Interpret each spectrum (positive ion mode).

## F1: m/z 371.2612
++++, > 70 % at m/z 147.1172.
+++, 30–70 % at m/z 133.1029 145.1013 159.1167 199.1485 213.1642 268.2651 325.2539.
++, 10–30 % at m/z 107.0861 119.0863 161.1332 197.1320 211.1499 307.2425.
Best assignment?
The ion is C24H35O3+. (p = 1.00). RT 8.0 min.
Possible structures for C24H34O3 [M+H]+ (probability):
0.10 CC(CCC(=O)O)C1CCC2C3C=CC4C=CCCC4(C)C3CC(=O)C12C (in silico)
0.04 3-Oxo-5beta-chola-8(14),11-dien-24-oic Acid, CC(CCC(=O)O)C1CCC2=C3CCC4CC(=O)CCC4(C)C3C=CC21C
0.86 something else

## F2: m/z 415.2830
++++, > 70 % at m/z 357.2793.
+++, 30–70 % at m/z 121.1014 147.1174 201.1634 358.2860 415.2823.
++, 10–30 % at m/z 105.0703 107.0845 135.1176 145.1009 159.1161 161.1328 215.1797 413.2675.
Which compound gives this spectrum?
Level 3: C24H40O4 | [M+Na]+ | ChenoDeoxyCholic acid or isomer | CC(CCC(=O)O)C1CCC2C3C(O)CC4CC(O)CCC4(C)C3CCC12C. RT 7.7 min.

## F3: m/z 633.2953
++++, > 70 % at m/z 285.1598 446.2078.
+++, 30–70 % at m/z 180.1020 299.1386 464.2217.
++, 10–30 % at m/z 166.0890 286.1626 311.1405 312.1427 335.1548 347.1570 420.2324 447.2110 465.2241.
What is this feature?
The ion is C34H41N4O8+. Likely class: Tetrapyrroles and derivatives. (p = 0.92). RT 7.1 min.

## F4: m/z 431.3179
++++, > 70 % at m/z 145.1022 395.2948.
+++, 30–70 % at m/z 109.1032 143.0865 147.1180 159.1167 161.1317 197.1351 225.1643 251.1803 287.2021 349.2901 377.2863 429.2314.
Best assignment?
The ion is C27H43O4+. Likely class: Steroids and steroid derivatives. (p = 1.00). RT 8.0 min.
Possible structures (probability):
0.13 CC(CCCC(C)C1CCC2C3C(O)CC4CC(O)C(O)CC4(C)C3CC(O)C12C)C(=O)O as [M+H-2H2O]+
0.05 CC1=C(CCC(C)CO)OC2CC3C4CCC5CC(O)CCC5(C)C4CC(=O)C3(C)C12 as [M+H]+
0.82 something else

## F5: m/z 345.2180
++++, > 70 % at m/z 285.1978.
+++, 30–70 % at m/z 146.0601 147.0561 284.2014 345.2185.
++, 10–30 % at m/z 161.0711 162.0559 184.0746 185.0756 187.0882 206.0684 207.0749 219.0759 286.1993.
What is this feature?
Ion C20H29N2O3+, likely [M+H]+ of C20H28N2O3; structure open. (p = 0.84). RT 7.2 min.

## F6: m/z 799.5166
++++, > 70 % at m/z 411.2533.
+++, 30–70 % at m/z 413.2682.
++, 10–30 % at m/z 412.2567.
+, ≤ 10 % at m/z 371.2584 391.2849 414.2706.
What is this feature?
The ion is C48H72NaO8+. Likely class: Steroids and steroid derivatives. (p = 1.00). RT 8.0 min.

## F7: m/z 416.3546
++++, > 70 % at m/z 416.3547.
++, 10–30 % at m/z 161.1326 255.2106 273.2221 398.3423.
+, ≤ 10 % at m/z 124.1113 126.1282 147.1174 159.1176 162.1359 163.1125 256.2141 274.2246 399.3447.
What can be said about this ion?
C27H45NO2, [M+H]+: Tomatidine or an isomer (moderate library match). CC1CCC2(NC1)OC1CC3C4CCC5CC(O)CCC5(C)C4CCC3(C)C1C2C. RT 6.7 min.

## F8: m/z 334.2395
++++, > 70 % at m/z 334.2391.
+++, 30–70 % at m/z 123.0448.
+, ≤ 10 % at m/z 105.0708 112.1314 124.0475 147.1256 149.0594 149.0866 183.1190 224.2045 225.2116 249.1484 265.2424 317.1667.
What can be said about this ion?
The ion is C20H32NO3+. (p = 0.94). RT 7.9 min.

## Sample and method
Listed for the study as a whole: Homo sapiens, Rattus norvegicus
MS platform: maXis
Preparation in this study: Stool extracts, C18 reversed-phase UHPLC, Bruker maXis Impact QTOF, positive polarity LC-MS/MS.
Sample: material: stool; method: C18 RP-UHPLC, positive mode, Bruker maXis Impact
Data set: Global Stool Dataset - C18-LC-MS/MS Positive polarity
